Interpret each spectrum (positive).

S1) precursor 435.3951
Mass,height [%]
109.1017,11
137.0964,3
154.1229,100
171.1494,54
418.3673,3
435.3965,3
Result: Ion formula C27H51N2O2+; adduct and structure open. (p = 1.00). tR 517 s.
Peak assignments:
  109.1017 = C8H13+
  154.1229 = C9H16NO+
  171.1494 = C9H19N2O+
  435.3965 = C27H51N2O2+ precursor

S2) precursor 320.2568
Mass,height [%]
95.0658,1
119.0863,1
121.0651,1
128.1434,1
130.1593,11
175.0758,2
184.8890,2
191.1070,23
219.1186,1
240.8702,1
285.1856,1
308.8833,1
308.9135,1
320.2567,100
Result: Unknown. tR 344 s.

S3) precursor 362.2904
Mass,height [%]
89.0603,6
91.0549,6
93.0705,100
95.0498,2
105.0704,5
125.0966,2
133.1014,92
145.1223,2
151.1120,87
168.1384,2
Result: Tentative composition C19H40NO5+. (p = 0.75). tR 345 s.
Peak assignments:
  91.0549 = C7H7+
  93.0705 = C7H9+
  105.0704 = C8H9+
  133.1014 = C10H13+
  151.1120 = C10H15O+

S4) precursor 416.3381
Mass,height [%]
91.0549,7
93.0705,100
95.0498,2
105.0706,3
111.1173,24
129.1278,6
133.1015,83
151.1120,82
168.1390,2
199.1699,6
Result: The ion is best explained as C23H46NO5+. tR 489 s.
Peak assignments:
  91.0549 = C7H7+
  93.0705 = C7H9+
  111.1173 = C8H15+
  129.1278 = C8H17O+
  133.1015 = C10H13+
  151.1120 = C10H15O+
  199.1699 = C12H23O2+

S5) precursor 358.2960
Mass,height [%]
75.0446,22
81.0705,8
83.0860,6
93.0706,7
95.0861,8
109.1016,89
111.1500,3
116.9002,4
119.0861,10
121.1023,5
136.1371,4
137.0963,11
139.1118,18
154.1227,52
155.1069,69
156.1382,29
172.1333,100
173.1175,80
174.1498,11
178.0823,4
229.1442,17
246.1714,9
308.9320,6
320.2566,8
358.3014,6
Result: Ion formula C20H40NO4+; adduct and structure open. (p = 0.93). tR 387 s.
Peak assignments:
  75.0446 = C3H7O2+
  81.0705 = C6H9+
  83.0860 = C6H11+
  93.0706 = C7H9+
  95.0861 = C7H11+
  109.1016 = C8H13+
  119.0861 = C9H11+
  121.1023 = C9H13+
  137.0963 = C9H13O+
  139.1118 = C9H15O+
  154.1227 = C9H16NO+
  155.1069 = C9H15O2+
  156.1382 = C9H18NO+
  172.1333 = C9H18NO2+
  173.1175 = C9H17O3+
  174.1498 = C9H20NO2+
  229.1442 = C12H21O4+
  246.1714 = C12H24NO4+

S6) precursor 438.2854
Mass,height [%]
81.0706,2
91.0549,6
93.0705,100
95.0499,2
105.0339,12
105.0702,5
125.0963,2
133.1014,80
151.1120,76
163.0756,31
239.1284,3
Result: Ion formula C24H40NO6+; adduct and structure open. (p = 1.00). tR 396 s.
Peak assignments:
  91.0549 = C7H7+
  93.0705 = C7H9+
  105.0339 = C7H5O+
  105.0702 = C8H9+
  133.1014 = C10H13+
  151.1120 = C10H15O+
  163.0756 = C10H11O2+

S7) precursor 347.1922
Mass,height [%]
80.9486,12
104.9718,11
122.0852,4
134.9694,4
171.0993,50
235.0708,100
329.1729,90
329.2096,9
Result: Not annotated. tR 346 s.

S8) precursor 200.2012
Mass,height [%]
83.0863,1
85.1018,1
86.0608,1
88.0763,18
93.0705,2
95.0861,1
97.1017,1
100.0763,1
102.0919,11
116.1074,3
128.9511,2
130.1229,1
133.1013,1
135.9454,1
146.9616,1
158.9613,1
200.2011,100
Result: Ion C12H26NO+, likely [M+H]+ of C12H25NO; structure open. (p = 0.98). tR 344 s.
Ranked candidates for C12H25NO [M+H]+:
  0.44 Dodecanamide, CCCCCCCCCCCC(N)=O
  0.05 N,N-Dimethyldecanamide, CCCCCCCCCC(=O)N(C)C
  0.51 other
Peak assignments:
  83.0863 = C6H11+
  88.0763 = C4H10NO+
  93.0705 = C7H9+
  100.0763 = C5H10NO+
  102.0919 = C5H12NO+ loss of C7H14
  116.1074 = C6H14NO+ loss of C6H12
  130.1229 = C7H16NO+ loss of C5H10
  200.2011 = C12H26NO+ precursor

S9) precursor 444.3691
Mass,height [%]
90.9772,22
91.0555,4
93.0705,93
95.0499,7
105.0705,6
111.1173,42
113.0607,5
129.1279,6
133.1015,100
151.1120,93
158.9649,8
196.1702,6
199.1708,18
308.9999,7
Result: Level 4: C25H50NO5+. tR 490 s.
Peak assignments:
  93.0705 = C7H9+
  95.0499 = C6H7O+
  105.0705 = C8H9+
  111.1173 = C8H15+
  113.0607 = C6H9O2+
  129.1279 = C8H17O+
  133.1015 = C10H13+
  151.1120 = C10H15O+
  196.1702 = C12H22NO+
  199.1708 = C12H23O2+

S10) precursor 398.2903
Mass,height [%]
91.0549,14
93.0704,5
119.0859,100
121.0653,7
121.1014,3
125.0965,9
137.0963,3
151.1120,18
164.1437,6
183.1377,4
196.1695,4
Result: Tentative composition C22H40NO5+. (p = 0.54). tR 390 s.
Peak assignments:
  91.0549 = C7H7+
  93.0704 = C7H9+
  119.0859 = C9H11+
  121.0653 = C8H9O+
  125.0965 = C8H13O+
  151.1120 = C10H15O+
  164.1437 = C11H18N+

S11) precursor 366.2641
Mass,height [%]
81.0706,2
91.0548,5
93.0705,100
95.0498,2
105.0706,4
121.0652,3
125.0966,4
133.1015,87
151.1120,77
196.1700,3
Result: Ion formula C21H36NO4+; adduct and structure open. (p = 1.00). tR 354 s.
Peak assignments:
  91.0548 = C7H7+
  93.0705 = C7H9+
  133.1015 = C10H13+
  151.1120 = C10H15O+

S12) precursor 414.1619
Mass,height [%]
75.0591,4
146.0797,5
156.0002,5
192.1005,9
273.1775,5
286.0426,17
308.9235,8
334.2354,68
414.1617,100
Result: Not annotated. tR 353 s.

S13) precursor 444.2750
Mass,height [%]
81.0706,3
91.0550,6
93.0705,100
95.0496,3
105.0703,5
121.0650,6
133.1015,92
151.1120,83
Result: Ion formula C26H38NO5+; adduct and structure open. (p = 0.99). tR 427 s.
Peak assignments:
  91.0550 = C7H7+
  93.0705 = C7H9+
  105.0703 = C8H9+
  121.0650 = C8H9O+
  133.1015 = C10H13+
  151.1120 = C10H15O+

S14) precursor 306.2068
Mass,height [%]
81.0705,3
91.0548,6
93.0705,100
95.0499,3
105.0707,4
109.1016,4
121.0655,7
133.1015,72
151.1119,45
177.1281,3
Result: Ion formula C18H28NO3+; adduct and structure open. (p = 0.99). tR 355 s.
Peak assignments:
  91.0548 = C7H7+
  93.0705 = C7H9+
  105.0707 = C8H9+
  121.0655 = C8H9O+
  133.1015 = C10H13+
  151.1119 = C10H15O+

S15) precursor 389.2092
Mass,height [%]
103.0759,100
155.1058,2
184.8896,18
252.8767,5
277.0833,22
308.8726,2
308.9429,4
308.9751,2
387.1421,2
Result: Unknown. tR 384 s.

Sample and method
Mass spectrometer: Q Exactive
Sample metadata: run type: blank; method: C18 reverse phase, positive mode, Q Exactive
Study: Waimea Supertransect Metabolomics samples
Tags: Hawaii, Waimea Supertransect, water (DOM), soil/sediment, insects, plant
